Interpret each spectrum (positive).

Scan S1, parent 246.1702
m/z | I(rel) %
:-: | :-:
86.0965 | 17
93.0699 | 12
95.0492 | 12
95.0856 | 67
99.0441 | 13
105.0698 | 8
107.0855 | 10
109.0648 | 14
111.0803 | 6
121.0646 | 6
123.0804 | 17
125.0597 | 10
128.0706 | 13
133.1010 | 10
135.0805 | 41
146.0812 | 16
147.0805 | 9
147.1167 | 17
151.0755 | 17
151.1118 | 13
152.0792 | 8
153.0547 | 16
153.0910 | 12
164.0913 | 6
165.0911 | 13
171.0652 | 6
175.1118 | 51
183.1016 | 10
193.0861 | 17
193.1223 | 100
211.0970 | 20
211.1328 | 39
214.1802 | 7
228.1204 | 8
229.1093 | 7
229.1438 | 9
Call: C12H24NO4+; most likely C12H20O4 as [M+NH4]+. No structure assigned. Confidence 0.95. It comes off at 2.5 min.
Peaks: 229.1438 C12H21O4+ | 211.1328 C12H19O3+ | 193.1223 C12H17O2+ | 183.1016 C10H15O3+ | 175.1118 C12H15O+ | 165.0911 C10H13O2+ | 164.0913 C6H14NO4+ | 153.0910 C9H13O2+ | 151.1118 C10H15O+ | 151.0755 C9H11O2+ | 147.1167 C11H15+ | 147.0805 C10H11O+ | 125.0597 C7H9O2+ | 121.0646 C8H9O+ | 111.0803 C7H11O+ | 109.0648 C7H9O+ | 107.0855 C8H11+ | 105.0698 C8H9+ | 99.0441 C5H7O2+ | 95.0856 C7H11+ | 95.0492 C6H7O+ | 93.0699 C7H9+

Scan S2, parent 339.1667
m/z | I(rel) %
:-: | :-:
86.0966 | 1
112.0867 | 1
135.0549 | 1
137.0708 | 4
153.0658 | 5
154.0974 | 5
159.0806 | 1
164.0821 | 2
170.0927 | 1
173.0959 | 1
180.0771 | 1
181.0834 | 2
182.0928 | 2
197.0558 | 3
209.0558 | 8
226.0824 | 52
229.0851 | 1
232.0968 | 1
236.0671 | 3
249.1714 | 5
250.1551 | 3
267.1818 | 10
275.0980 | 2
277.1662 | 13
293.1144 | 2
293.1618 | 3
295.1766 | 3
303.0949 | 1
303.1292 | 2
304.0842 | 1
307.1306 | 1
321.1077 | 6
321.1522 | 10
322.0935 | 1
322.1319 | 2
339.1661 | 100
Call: Ion formula probably C15H23N4O5+. Confidence 0.81. It comes off at 2.5 min.
Peaks: 339.1661 C15H23N4O5+ precursor | 295.1766 C14H23N4O3+ | 293.1618 C14H21N4O3+ | 277.1662 C14H21N4O2+ | 267.1818 C13H23N4O2+ | 250.1551 C13H20N3O2+ | 249.1714 C13H21N4O+ | 236.0671 C10H10N3O4+ | 226.0824 C9H12N3O4+ | 209.0558 C9H9N2O4+ | 197.0558 C8H9N2O4+ | 164.0821 C8H10N3O+ | 154.0974 C7H12N3O+ | 153.0658 C7H9N2O2+ | 137.0708 C7H9N2O+

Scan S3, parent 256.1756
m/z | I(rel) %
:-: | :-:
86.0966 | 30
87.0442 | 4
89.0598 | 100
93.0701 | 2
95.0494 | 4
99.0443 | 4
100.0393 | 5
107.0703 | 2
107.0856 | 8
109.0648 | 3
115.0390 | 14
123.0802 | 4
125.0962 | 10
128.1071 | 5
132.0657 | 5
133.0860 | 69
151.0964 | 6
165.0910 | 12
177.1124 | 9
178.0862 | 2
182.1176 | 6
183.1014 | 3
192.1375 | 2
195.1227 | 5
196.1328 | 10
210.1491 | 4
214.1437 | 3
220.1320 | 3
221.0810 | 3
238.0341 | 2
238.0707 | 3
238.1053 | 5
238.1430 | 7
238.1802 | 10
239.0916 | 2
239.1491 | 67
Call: Ion formula C10H26NO6+; adduct and structure open. Likely class: Organooxygen compounds. Confidence 1.00. It comes off at 2.5 min.
Peaks: 239.1491 C10H23O6+ | 195.1227 C8H19O5+ | 177.1124 C8H17O4+ | 151.0964 C6H15O4+ | 125.0962 C8H13O+ | 115.0390 C5H7O3+ | 107.0856 C8H11+ | 99.0443 C5H7O2+ | 89.0598 C4H9O2+

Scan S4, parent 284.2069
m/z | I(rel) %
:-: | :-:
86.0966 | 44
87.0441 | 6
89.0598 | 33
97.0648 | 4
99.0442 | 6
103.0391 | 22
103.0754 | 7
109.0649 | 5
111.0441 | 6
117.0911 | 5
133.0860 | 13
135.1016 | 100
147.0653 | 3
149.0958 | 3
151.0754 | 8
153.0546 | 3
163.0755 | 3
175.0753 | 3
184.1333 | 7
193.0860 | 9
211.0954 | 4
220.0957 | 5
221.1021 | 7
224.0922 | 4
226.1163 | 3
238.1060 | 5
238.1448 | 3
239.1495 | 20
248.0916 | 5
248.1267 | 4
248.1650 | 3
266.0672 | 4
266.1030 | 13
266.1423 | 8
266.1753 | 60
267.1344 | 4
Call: Ion formula C12H30NO6+; adduct and structure open. Confidence 0.91. It comes off at 2.5 min.
Peaks: 239.1495 C10H23O6+ | 184.1333 C10H18NO2+ | 151.0754 C9H11O2+ | 135.1016 C6H15O3+ | 117.0911 C6H13O2+ | 111.0441 C6H7O2+ | 109.0649 C7H9O+ | 103.0754 C5H11O2+ | 103.0391 C4H7O3+ | 99.0442 C5H7O2+ | 97.0648 C6H9O+ | 89.0598 C4H9O2+ | 87.0441 C4H7O2+

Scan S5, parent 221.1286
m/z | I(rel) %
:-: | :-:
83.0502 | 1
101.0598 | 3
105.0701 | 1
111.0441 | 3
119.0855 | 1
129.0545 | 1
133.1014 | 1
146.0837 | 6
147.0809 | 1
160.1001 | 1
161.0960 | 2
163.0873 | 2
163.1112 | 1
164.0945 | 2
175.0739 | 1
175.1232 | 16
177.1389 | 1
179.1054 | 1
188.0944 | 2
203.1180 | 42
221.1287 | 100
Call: C12H17N2O2+; most likely C12H16N2O2 as [M+H]+. No structure assigned. Confidence 0.74. It comes off at 2.6 min.
Peaks: 221.1287 C12H17N2O2+ precursor | 203.1180 C12H15N2O+ | 175.1232 C11H15N2+ | 163.0873 C9H11N2O+ | 161.0960 C11H13O+ | 146.0837 C9H10N2+• | 111.0441 C6H7O2+ | 101.0598 C5H9O2+

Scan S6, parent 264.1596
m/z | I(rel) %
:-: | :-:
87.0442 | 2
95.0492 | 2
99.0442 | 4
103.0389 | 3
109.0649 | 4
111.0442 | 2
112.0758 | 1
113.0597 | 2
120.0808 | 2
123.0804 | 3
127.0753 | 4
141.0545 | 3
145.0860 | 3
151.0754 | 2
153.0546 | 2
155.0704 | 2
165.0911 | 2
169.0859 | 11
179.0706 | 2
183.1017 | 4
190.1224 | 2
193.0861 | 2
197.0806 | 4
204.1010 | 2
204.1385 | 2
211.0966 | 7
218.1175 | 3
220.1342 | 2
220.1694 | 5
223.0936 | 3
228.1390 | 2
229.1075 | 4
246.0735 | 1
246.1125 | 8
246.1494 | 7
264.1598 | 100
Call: Ion formula C15H22NO3+; adduct and structure open. Confidence 1.00. It comes off at 2.6 min.
Peaks: 264.1598 C15H22NO3+ precursor | 246.1494 C15H20NO2+ | 228.1390 C15H18NO+ | 220.1694 C14H22NO+ | 220.1342 C13H18NO2+ | 218.1175 C13H16NO2+ | 204.1385 C13H18NO+ | 193.0861 C11H13O3+ | 190.1224 C12H16NO+ | 183.1017 C10H15O3+ | 179.0706 C10H11O3+ | 169.0859 C9H13O3+ | 165.0911 C10H13O2+ | 155.0704 C8H11O3+ | 153.0546 C8H9O3+ | 151.0754 C9H11O2+ | 141.0545 C7H9O3+ | 127.0753 C7H11O2+ | 120.0808 C8H10N+ | 113.0597 C6H9O2+ | 112.0758 C6H10NO+ | 111.0442 C6H7O2+ | 109.0649 C7H9O+ | 103.0389 C4H7O3+ | 99.0442 C5H7O2+ | 95.0492 C6H7O+ | 87.0442 C4H7O2+

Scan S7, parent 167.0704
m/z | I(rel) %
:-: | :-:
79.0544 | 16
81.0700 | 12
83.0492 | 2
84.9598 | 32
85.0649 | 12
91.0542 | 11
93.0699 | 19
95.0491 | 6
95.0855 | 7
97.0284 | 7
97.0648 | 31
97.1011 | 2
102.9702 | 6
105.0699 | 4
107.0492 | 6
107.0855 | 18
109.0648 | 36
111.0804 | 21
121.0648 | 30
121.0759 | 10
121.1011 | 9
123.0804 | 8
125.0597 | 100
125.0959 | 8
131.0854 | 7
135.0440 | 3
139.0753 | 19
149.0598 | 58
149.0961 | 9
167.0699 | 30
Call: Ion formula C9H11O3+; adduct and structure open. Confidence 1.00. It comes off at 2.6 min.
Peaks: 167.0699 C9H11O3+ precursor | 149.0598 C9H9O2+ | 139.0753 C8H11O2+ | 125.0597 C7H9O2+ | 121.0648 C8H9O+ | 111.0804 C7H11O+ | 109.0648 C7H9O+ | 107.0492 C7H7O+ | 97.0648 C6H9O+ | 97.0284 C5H5O2+ | 95.0855 C7H11+ | 95.0491 C6H7O+ | 93.0699 C7H9+ | 91.0542 C7H7+ | 85.0649 C5H9O+ | 81.0700 C6H9+ | 79.0544 C6H7+

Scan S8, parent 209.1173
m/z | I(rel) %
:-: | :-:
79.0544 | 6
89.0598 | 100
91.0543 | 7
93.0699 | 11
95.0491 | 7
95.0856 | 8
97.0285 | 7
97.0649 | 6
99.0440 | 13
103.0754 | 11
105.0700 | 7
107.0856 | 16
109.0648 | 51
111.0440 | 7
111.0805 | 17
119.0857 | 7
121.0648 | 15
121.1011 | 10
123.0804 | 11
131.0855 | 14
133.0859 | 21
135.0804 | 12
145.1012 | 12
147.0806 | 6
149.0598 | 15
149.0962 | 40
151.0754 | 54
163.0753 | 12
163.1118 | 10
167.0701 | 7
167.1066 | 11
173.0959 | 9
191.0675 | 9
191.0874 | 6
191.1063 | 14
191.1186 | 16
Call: Ion formula C12H17O3+; adduct and structure open. Confidence 1.00. It comes off at 2.6 min.
Peaks: 191.1063 C12H15O2+ | 173.0959 C12H13O+ | 167.1066 C10H15O2+ | 167.0701 C9H11O3+ | 163.1118 C11H15O+ | 163.0753 C10H11O2+ | 151.0754 C9H11O2+ | 149.0598 C9H9O2+ | 147.0806 C10H11O+ | 131.0855 C10H11+ | 121.0648 C8H9O+ | 119.0857 C9H11+ | 111.0805 C7H11O+ | 111.0440 C6H7O2+ | 109.0648 C7H9O+ | 107.0856 C8H11+ | 105.0700 C8H9+ | 103.0754 C5H11O2+ | 99.0440 C5H7O2+ | 97.0649 C6H9O+ | 97.0285 C5H5O2+ | 95.0856 C7H11+ | 95.0491 C6H7O+ | 93.0699 C7H9+ | 91.0543 C7H7+ | 79.0544 C6H7+

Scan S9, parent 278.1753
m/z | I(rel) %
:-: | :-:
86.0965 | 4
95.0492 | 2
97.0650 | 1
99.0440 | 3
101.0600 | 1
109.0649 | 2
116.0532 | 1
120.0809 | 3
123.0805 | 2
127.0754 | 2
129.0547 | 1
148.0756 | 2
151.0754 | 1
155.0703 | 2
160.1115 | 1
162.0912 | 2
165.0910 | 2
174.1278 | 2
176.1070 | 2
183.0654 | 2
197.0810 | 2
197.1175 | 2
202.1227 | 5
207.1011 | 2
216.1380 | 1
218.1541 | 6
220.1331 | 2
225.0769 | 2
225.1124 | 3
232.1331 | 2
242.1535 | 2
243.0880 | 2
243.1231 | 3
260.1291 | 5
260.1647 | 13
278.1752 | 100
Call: Ion formula C16H24NO3+; adduct and structure open. Confidence 0.99. It comes off at 2.6 min.
Peaks: 278.1752 C16H24NO3+ precursor | 260.1647 C16H22NO2+ | 242.1535 C16H20NO+ | 232.1331 C14H18NO2+ | 220.1331 C13H18NO2+ | 218.1541 C14H20NO+ | 216.1380 C14H18NO+ | 207.1011 C12H15O3+ | 202.1227 C13H16NO+ | 197.1175 C11H17O3+ | 176.1070 C11H14NO+ | 174.1278 C12H16N+ | 165.0910 C10H13O2+ | 162.0912 C10H12NO+ | 160.1115 C11H14N+ | 155.0703 C8H11O3+ | 151.0754 C9H11O2+ | 148.0756 C9H10NO+ | 129.0547 C6H9O3+ | 127.0754 C7H11O2+ | 120.0809 C8H10N+ | 109.0649 C7H9O+ | 101.0600 C5H9O2+ | 99.0440 C5H7O2+ | 97.0650 C6H9O+ | 95.0492 C6H7O+ | 86.0965 C5H12N+

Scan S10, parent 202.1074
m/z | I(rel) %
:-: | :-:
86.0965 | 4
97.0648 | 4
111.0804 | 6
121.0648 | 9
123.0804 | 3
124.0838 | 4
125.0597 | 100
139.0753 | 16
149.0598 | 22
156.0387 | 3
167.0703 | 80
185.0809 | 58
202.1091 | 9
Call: Ion formula C9H16NO4+; adduct and structure open. Confidence 1.00. It comes off at 2.6 min.
Peaks: 202.1091 C9H16NO4+ precursor | 185.0809 C9H13O4+ | 167.0703 C9H11O3+ | 149.0598 C9H9O2+ | 139.0753 C8H11O2+ | 125.0597 C7H9O2+ | 121.0648 C8H9O+ | 111.0804 C7H11O+

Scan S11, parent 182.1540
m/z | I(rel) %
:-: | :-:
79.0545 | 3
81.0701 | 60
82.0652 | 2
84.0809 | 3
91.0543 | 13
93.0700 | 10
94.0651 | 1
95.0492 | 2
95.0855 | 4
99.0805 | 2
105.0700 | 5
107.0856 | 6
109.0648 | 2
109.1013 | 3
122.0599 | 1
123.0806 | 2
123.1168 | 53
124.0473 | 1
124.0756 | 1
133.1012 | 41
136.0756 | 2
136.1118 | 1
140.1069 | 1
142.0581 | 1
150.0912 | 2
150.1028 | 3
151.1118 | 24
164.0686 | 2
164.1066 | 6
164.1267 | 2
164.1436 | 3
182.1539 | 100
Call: Ion formula C11H20NO+; adduct and structure open. Confidence 1.00. It comes off at 2.6 min.
Peaks: 182.1539 C11H20NO+ precursor | 164.1436 C11H18N+ | 151.1118 C10H15O+ | 123.1168 C9H15+ | 109.1013 C8H13+ | 107.0856 C8H11+ | 105.0700 C8H9+ | 95.0855 C7H11+ | 93.0700 C7H9+ | 91.0543 C7H7+ | 84.0809 C5H10N+ | 81.0701 C6H9+ | 79.0545 C6H7+

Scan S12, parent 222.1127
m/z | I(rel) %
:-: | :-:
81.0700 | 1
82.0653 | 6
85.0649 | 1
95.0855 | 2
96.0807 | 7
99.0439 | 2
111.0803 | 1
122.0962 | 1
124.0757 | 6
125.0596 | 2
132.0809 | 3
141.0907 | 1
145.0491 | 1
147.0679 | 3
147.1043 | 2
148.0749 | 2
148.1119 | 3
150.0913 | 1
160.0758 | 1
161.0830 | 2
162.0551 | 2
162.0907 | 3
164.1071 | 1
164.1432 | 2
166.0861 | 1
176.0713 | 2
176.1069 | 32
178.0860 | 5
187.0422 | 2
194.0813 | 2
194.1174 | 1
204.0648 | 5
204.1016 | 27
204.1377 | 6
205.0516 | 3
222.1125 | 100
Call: Ion formula C12H16NO3+; adduct and structure open. Confidence 1.00. It comes off at 2.7 min.
Peaks: 222.1125 C12H16NO3+ precursor | 204.1016 C12H14NO2+ | 194.0813 C10H12NO3+ | 178.0860 C10H12NO2+ | 176.1069 C11H14NO+ | 176.0713 C10H10NO2+ | 162.0907 C10H12NO+ | 162.0551 C9H8NO2+ | 150.0913 C9H12NO+ | 148.1119 C10H14N+ | 148.0749 C9H10NO+ | 132.0809 C9H10N+ | 125.0596 C7H9O2+ | 124.0757 C7H10NO+ | 99.0439 C5H7O2+ | 96.0807 C6H10N+ | 95.0855 C7H11+ | 82.0653 C5H8N+

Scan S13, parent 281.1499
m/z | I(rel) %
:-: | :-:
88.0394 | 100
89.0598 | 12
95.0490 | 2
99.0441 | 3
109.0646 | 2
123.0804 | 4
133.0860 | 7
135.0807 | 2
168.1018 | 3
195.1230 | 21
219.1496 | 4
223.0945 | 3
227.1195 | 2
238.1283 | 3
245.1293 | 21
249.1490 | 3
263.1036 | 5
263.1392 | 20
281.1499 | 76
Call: Ion formula probably C14H21N2O4+. Confidence 0.82. It comes off at 2.7 min.
Peaks: 281.1499 C14H21N2O4+ precursor | 263.1392 C14H19N2O3+ | 245.1293 C14H17N2O2+ | 219.1496 C13H19N2O+ | 88.0394 C3H6NO2+

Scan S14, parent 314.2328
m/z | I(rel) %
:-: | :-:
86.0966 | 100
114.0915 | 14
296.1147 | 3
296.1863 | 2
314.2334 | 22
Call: Ion formula C17H32NO4+; adduct and structure open. Likely class: Carboxylic acids and derivatives. Confidence 0.99. It comes off at 2.7 min.
Peaks: 314.2334 C17H32NO4+ precursor | 114.0915 C6H12NO+ | 86.0966 C5H12N+

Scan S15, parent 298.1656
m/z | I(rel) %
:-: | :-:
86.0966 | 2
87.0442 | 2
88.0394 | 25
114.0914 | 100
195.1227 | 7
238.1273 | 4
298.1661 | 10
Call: Ion formula probably C15H24NO5+. Confidence 0.51. It comes off at 2.7 min.
Peaks: 298.1661 C15H24NO5+ precursor | 195.1227 C8H19O5+ | 114.0914 C6H12NO+ | 88.0394 C3H6NO2+

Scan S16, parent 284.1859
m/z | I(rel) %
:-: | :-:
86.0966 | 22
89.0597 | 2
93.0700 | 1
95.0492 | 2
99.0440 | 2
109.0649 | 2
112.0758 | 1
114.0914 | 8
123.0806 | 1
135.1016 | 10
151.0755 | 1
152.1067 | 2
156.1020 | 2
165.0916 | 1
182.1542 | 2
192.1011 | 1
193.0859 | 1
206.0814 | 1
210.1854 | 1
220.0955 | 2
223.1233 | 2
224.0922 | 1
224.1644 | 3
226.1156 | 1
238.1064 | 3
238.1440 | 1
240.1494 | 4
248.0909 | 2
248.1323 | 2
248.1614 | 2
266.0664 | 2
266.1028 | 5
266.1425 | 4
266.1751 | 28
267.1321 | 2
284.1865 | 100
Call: Ion formula C15H26NO4+; adduct and structure open. Another ion of the same compound would help confirm this. Confidence 0.94. It comes off at 2.7 min.
Peaks: 284.1865 C15H26NO4+ precursor | 266.1751 C15H24NO3+ | 238.1440 C13H20NO3+ | 224.1644 C13H22NO2+ | 210.1854 C13H24NO+ | 182.1542 C11H20NO+ | 156.1020 C8H14NO2+ | 152.1067 C9H14NO+ | 135.1016 C6H15O3+ | 114.0914 C6H12NO+ | 112.0758 C6H10NO+ | 109.0649 C7H9O+ | 99.0440 C5H7O2+ | 95.0492 C6H7O+ | 93.0700 C7H9+ | 86.0966 C5H12N+

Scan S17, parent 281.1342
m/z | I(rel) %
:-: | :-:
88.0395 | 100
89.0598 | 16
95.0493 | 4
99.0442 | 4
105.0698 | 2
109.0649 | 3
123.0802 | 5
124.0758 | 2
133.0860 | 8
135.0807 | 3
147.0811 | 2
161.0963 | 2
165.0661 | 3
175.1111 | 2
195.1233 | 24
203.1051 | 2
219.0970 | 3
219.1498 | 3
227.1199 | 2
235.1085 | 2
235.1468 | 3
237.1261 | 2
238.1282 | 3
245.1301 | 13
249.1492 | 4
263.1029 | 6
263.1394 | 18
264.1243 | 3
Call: C10H21N2O7+; most likely C10H20N2O7 as [M+H]+. No structure assigned. Likely class: Carboxylic acids and derivatives. Confidence 0.91. It comes off at 2.7 min.
Candidates for C10H20N2O7 [M+H]+, with the chance of each: 2-[2-[2-(2-carbamoyloxyethoxy)ethoxy]ethoxy]ethyl carbamate, NC(=O)OCCOCCOCCOCCOC(N)=O 35% | NC(=O)NC(=O)OCCOCCOCCOCCO (in silico) 12% | none of these 53%
Peaks: 195.1233 C8H19O5+ | 99.0442 C5H7O2+ | 89.0598 C4H9O2+ | 88.0395 C3H6NO2+

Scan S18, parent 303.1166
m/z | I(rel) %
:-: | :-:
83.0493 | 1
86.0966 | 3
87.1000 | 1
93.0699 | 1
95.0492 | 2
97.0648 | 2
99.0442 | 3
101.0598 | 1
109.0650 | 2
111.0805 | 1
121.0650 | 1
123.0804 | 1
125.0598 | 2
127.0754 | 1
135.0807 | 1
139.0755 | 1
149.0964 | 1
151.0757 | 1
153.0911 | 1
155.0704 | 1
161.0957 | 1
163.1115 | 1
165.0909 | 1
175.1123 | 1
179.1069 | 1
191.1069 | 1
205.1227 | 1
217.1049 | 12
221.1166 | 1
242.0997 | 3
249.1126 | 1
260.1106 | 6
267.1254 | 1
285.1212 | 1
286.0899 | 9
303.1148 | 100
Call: Ion formula C10H20N2NaO7+; adduct and structure open. Another ion of the same compound would help confirm this. Confidence 0.95. It comes off at 2.7 min.
Peaks: 303.1148 C10H20N2NaO7+ precursor | 286.0899 C10H17NNaO7+ | 260.1106 C9H19NNaO6+ | 242.0997 C9H17NNaO5+ | 217.1049 C8H18NaO5+ | 165.0909 C10H13O2+ | 155.0704 C8H11O3+ | 153.0911 C9H13O2+ | 151.0757 C9H11O2+ | 139.0755 C8H11O2+ | 127.0754 C7H11O2+ | 125.0598 C7H9O2+ | 121.0650 C8H9O+ | 111.0805 C7H11O+ | 109.0650 C7H9O+ | 101.0598 C5H9O2+ | 99.0442 C5H7O2+ | 97.0648 C6H9O+ | 95.0492 C6H7O+ | 93.0699 C7H9+ | 86.0966 C5H12N+ | 83.0493 C5H7O+

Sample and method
Source given for the study: environmental samples
Mass spectrometer: Q Exactive
Preparation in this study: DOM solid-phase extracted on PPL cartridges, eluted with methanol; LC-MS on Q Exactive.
Study design: Non-targeted metabolomics of dissolved organic matter extracted from seawater of a Patagonian fjord. Samples were taken at several stations and depths.
Material: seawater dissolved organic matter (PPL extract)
Extract: PPL solid-phase extraction, methanol
Setting: water depth 12 m
Dataset: DOM - Patagonia Fjord
Keywords: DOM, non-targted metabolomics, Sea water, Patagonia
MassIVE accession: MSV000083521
